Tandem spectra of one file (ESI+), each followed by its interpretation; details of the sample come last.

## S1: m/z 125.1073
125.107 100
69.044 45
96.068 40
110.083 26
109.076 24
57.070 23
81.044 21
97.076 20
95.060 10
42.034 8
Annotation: Peaks explained: 109.076 C6H9N2+, 69.044 C3H5N2+. Ion formula C7H13N2+; adduct and structure open. Estimated probability 1.00. Retention 254 s. Collision energy 35.

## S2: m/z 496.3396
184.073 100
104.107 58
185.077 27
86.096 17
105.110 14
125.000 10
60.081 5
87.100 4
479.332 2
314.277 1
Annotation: Assigned ions: 184.073 C5H15NO4P+, 125.000 C2H6O4P+, 104.107 C5H14NO+, 86.096 C5H12N+, 60.081 C3H10N+. Fragments are those of a lysophosphatidylcholine. Mass fits LPC 16:0, C24H50NO7P, as [M+H]+. Retention 254 s. Collision energy 35.

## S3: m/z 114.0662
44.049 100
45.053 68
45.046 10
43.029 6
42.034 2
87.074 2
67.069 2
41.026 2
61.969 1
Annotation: Ion formula C4H8N3O+; adduct and structure open. May be an in-source fragment. Estimated probability 1.00. Retention 254 s. Collision energy 35.

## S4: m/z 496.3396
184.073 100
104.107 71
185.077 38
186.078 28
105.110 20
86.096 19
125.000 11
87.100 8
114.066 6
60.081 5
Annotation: [M+H]+ of LPC 16:0, C24H50NO7P (rule-based lipid annotation). Retention 255 s. Collision energy 35.

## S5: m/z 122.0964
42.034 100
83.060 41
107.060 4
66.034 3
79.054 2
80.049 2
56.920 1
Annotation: C8H12N+; most likely C8H11N as [M+H]+. No structure assigned. Estimated probability 0.94. Retention 255 s. Collision energy 35.
Chance of each structure for C8H11N [M+H]+: Phenethylamine, NCCc1ccccc1 (0.09) | 2,6-Xylidine, Cc1cccc(C)c1N (0.04) | something else (0.87)

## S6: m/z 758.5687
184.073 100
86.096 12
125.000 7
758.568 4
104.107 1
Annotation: Peaks explained: 184.073 C5H15NO4P+, 125.000 C2H6O4P+, 86.096 C5H12N+. [M+H]+ of PC 34:2, C42H80NO8P. Estimated probability 0.98. Retention 256 s. Collision energy 35.

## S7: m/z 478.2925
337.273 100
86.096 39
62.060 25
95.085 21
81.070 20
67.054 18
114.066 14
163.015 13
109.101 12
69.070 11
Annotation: Assigned ions: 337.273 C21H37O3+, 86.096 C5H12N+. Ion formula C23H45NO7P+; adduct and structure open. Estimated probability 1.00. Retention 256 s. Collision energy 35.

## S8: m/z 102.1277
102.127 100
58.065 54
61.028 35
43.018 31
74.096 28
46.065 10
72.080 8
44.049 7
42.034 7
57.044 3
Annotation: Fragments: 74.096 C4H12N+, 58.065 C3H8N+, 46.065 C2H8N+. C6H16N+; most likely C6H15N as [M+H]+. No structure assigned. Class: Organonitrogen compounds. Estimated probability 0.91. Retention 256 s. Collision energy 35.
Chance of each structure for C6H15N [M+H]+: Triethylamine, CCN(CC)CC (0.62) | something else (0.38)

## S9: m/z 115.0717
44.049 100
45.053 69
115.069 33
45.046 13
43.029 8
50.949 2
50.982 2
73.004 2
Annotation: Not annotated. Retention 257 s. Collision energy 35.

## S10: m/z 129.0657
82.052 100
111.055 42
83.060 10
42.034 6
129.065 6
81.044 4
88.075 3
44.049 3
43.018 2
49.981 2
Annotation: Main product ions: 111.055 C5H7N2O+, 83.060 C4H7N2+, 42.034 C2H4N+. C5H9N2O2+; most likely C5H8N2O2 as [M+H]+. No structure assigned. Estimated probability 0.96. Retention 257 s. Collision energy 35.
Chance of each structure for C5H8N2O2 [M+H]+: 2-(1H-imidazol-5-yl)ethane-1,1-diol, OC(O)Cc1cnc[nH]1 (0.36) | 2-(1H-imidazol-2-yl)ethane-1,1-diol, OC(O)Cc1ncc[nH]1 (0.12) | 1-(1H-imidazol-2-yl)ethane-1,2-diol, OCC(O)c1ncc[nH]1 (0.06) | something else (0.46)

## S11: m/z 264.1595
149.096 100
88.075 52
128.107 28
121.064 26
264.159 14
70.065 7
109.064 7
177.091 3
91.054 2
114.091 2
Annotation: Peaks explained: 149.096 C10H13O+, 128.107 C7H14NO+, 88.075 C4H10NO+. Ion formula C15H22NO3+; adduct and structure open. Class: Organooxygen compounds. Estimated probability 1.00. Retention 257 s. Collision energy 35.

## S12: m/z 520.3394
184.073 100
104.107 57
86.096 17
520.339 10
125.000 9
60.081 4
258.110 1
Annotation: Peaks explained: 184.073 C5H15NO4P+, 125.000 C2H6O4P+, 104.107 C5H14NO+, 86.096 C5H12N+, 60.081 C3H10N+. Level 3: LPC 18:2 | C26H50NO7P | [M+H]+. Retention 257 s. Collision energy 35.

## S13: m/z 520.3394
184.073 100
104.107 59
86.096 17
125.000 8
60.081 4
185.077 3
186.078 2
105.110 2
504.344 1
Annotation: Main product ions: 184.073 C5H15NO4P+, 104.107 C5H14NO+, 86.096 C5H12N+. Lipid: LPC 18:2 (C26H50NO7P, [M+H]+). Retention 257 s. Collision energy 35.

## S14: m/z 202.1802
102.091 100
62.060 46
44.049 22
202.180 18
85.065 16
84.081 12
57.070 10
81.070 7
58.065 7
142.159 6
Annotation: Assigned ions: 102.091 C5H12NO+, 62.060 C2H8NO+, 44.049 C2H6N+. 4-Hydroxy-1-(2-hydroxyethyl)-2,2,6,6-tetramethylpiperidine, C11H23NO2, [M+H]+, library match (level 2). SMILES CC1(C)CC(O)CC(C)(C)N1CCO. Retention 258 s. Collision energy 35.

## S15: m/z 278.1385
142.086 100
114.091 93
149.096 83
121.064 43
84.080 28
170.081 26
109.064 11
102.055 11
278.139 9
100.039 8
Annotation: Fragments: 149.096 C10H13O+, 142.086 C7H12NO2+, 121.064 C8H9O+, 114.091 C6H12NO+. Ion formula C15H20NO4+; adduct and structure open. Class: Carboxylic acids and derivatives. Estimated probability 0.99. Retention 258 s. Collision energy 35.

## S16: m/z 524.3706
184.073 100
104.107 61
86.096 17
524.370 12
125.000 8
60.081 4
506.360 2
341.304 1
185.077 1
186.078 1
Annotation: Assigned ions: 184.073 C5H15NO4P+, 104.107 C5H14NO+. LPC 18:0, C26H54NO7P, [M+H]+; lysophosphatidylcholine by its class-specific fragments. Retention 259 s. Collision energy 35.

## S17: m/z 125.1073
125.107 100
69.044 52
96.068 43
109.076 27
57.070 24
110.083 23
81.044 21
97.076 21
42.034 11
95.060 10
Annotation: Fragment formulas: 109.076 C6H9N2+, 69.044 C3H5N2+, 57.070 C4H9+. Ion formula C7H13N2+; adduct and structure open. Class: Azoles. Estimated probability 1.00. Retention 259 s. Collision energy 35.

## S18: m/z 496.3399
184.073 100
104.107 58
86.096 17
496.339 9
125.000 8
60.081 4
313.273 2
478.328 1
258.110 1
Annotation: Main product ions: 184.073 C5H15NO4P+, 104.107 C5H14NO+. Level 3: LPC 16:0 | C24H50NO7P | [M+H]+. Retention 259 s. Collision energy 35.

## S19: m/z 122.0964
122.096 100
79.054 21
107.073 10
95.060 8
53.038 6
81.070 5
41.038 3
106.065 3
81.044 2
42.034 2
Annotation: Main product ions: 79.054 C6H7+, 53.038 C4H5+. C8H12N+; most likely C8H11N as [M+H]+. No structure assigned. Class: Pyridines and derivatives. Estimated probability 0.99. Retention 259 s. Collision energy 35.
Chance of each structure for C8H11N [M+H]+: 2,4,6-Trimethylpyridine, Cc1cc(C)nc(C)c1 (0.38) | 2,3,6-trimethylpyridine, Cc1ccc(C)c(C)n1 (0.15) | something else (0.47)

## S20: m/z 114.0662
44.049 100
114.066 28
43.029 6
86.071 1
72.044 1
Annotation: Ion formula C4H8N3O+; adduct and structure open. May be an in-source fragment. Estimated probability 1.00. Retention 260 s. Collision energy 35.

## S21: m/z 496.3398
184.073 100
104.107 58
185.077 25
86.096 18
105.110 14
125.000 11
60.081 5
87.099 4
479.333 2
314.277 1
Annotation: Main product ions: 184.073 C5H15NO4P+, 104.107 C5H14NO+. Fragments are those of a lysophosphatidylcholine. Mass fits LPC 16:0, C24H50NO7P, as [M+H]+. Retention 260 s. Collision energy 35.

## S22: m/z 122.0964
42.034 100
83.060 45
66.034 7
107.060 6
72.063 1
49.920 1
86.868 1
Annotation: Peaks explained: 66.034 C4H4N+, 42.034 C2H4N+. C8H12N+; most likely C8H11N as [M+H]+. No structure assigned. Estimated probability 0.94. Retention 260 s. Collision energy 35.
Chance of each structure for C8H11N [M+H]+: Phenethylamine, NCCc1ccccc1 (0.09) | 2,6-Xylidine, Cc1cccc(C)c1N (0.04) | something else (0.87)

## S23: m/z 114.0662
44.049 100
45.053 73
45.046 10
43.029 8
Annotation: Ion formula C4H8N3O+; adduct and structure open. May be an in-source fragment. Estimated probability 1.00. Retention 260 s. Collision energy 35.

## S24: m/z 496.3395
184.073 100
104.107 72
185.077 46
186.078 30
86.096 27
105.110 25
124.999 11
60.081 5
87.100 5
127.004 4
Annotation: LPC 16:0, C24H50NO7P, [M+H]+; lysophosphatidylcholine by its class-specific fragments. The spectrum gives chain length, not branching or attachment site. Retention 261 s. Collision energy 35.

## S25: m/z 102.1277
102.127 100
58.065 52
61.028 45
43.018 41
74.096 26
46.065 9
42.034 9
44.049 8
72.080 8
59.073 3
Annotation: Peaks explained: 74.096 C4H12N+, 72.080 C4H10N+, 58.065 C3H8N+, 46.065 C2H8N+, 44.049 C2H6N+. C6H16N+; most likely C6H15N as [M+H]+. No structure assigned. Class: Organonitrogen compounds. Estimated probability 0.91. Retention 261 s. Collision energy 35.
Chance of each structure for C6H15N [M+H]+: Triethylamine, CCN(CC)CC (0.62) | something else (0.38)

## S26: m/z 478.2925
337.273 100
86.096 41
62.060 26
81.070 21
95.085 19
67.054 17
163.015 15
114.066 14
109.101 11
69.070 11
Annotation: Peaks explained: 337.273 C21H37O3+, 62.060 C2H8NO+. lysophosphatidylethanolamine; LPE 18:2; C23H44NO7P; [M+H]+. Retention 262 s. Collision energy 35.

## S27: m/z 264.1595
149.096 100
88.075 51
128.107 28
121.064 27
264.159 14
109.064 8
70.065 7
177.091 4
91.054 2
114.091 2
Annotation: Peaks explained: 149.096 C10H13O+, 128.107 C7H14NO+, 121.064 C8H9O+, 109.064 C7H9O+, 88.075 C4H10NO+, 70.065 C4H8N+. Ion formula C15H22NO3+; adduct and structure open. Class: Organooxygen compounds. Estimated probability 1.00. Retention 262 s. Collision energy 35.

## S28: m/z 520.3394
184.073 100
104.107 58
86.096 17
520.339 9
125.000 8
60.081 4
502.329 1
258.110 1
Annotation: Fragment formulas: 184.073 C5H15NO4P+, 104.107 C5H14NO+, 86.096 C5H12N+. Level 3: LPC 18:2 | C26H50NO7P | [M+H]+. Retention 262 s. Collision energy 35.

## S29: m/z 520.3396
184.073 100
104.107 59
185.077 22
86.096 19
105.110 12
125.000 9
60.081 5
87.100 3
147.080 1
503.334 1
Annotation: Peaks explained: 184.073 C5H15NO4P+, 125.000 C2H6O4P+, 104.107 C5H14NO+, 86.096 C5H12N+. Fragments are those of a lysophosphatidylcholine. Mass fits LPC 18:2, C26H50NO7P, as [M+H]+. Retention 263 s. Collision energy 35.

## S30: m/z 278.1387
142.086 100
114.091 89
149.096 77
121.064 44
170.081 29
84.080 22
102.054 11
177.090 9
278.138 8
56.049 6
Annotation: C15H20NO4+; most likely C15H19NO4 as [M+H]+. No structure assigned. Estimated probability 0.97. Retention 263 s. Collision energy 35.

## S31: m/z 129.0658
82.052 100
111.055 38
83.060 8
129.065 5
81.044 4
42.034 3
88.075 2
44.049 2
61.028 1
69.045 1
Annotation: C5H9N2O2+; most likely C5H8N2O2 as [M+H]+. No structure assigned. Estimated probability 0.96. Retention 264 s. Collision energy 35.
Chance of each structure for C5H8N2O2 [M+H]+: 2-(1H-imidazol-5-yl)ethane-1,1-diol, OC(O)Cc1cnc[nH]1 (0.36) | 2-(1H-imidazol-2-yl)ethane-1,1-diol, OC(O)Cc1ncc[nH]1 (0.12) | 1-(1H-imidazol-2-yl)ethane-1,2-diol, OCC(O)c1ncc[nH]1 (0.06) | something else (0.46)

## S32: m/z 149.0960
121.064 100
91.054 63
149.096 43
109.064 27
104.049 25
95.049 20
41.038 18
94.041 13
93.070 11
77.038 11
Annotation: Main product ions: 121.064 C8H9O+, 91.054 C7H7+. Ion formula C10H13O+; adduct and structure open. Estimated probability 1.00. Retention 264 s. Collision energy 35.

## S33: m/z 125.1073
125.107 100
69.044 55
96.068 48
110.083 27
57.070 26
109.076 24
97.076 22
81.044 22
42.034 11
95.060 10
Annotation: Assigned ions: 109.076 C6H9N2+, 69.044 C3H5N2+, 57.070 C4H9+. Ion formula C7H13N2+; adduct and structure open. Class: Azoles. Estimated probability 1.00. Retention 264 s. Collision energy 35.

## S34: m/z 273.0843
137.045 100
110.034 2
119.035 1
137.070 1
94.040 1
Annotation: Ion formula C10H9N8O2+; adduct and structure open. Estimated probability 0.98. Retention 264 s. Collision energy 35.

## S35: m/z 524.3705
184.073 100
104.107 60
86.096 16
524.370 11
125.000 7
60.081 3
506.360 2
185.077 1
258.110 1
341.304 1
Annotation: Assigned ions: 184.073 C5H15NO4P+, 104.107 C5H14NO+. LPC 18:0, C26H54NO7P, [M+H]+; lysophosphatidylcholine by its class-specific fragments. The spectrum gives chain length, not branching or attachment site. Retention 264 s. Collision energy 35.

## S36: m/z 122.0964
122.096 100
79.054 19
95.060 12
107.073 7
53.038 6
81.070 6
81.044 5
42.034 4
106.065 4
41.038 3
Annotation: Main product ions: 81.070 C6H9+, 79.054 C6H7+, 53.038 C4H5+, 42.034 C2H4N+. C8H12N+; most likely C8H11N as [M+H]+. No structure assigned. Class: Pyridines and derivatives. Estimated probability 0.99. Retention 265 s. Collision energy 35.
Chance of each structure for C8H11N [M+H]+: 2,4,6-Trimethylpyridine, Cc1cc(C)nc(C)c1 (0.38) | 2,3,6-trimethylpyridine, Cc1ccc(C)c(C)n1 (0.15) | something else (0.47)

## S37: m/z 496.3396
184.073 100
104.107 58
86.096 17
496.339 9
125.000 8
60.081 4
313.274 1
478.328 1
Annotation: Fragments: 184.073 C5H15NO4P+, 104.107 C5H14NO+, 86.096 C5H12N+. [M+H]+ of LPC 16:0, C24H50NO7P (rule-based lipid annotation). The spectrum gives chain length, not branching or attachment site. Retention 266 s. Collision energy 35.

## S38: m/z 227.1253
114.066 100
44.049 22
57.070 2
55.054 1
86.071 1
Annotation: Ion formula C8H15N6O2+; adduct and structure open. Estimated probability 0.96. Retention 266 s. Collision energy 35.

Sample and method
Organism or sample type: Homo sapiens
Acquired on: Thermo Orbitrap Fusion Lumos Tribrid
Time: day 28 after CAR T infusion
Material: bone marrow serum
Clinical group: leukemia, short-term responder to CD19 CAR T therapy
Method: HILIC positive
Treatment: CD19 CAR T cell therapy
Sample metadata: sample source: Bone marrow serum
Study: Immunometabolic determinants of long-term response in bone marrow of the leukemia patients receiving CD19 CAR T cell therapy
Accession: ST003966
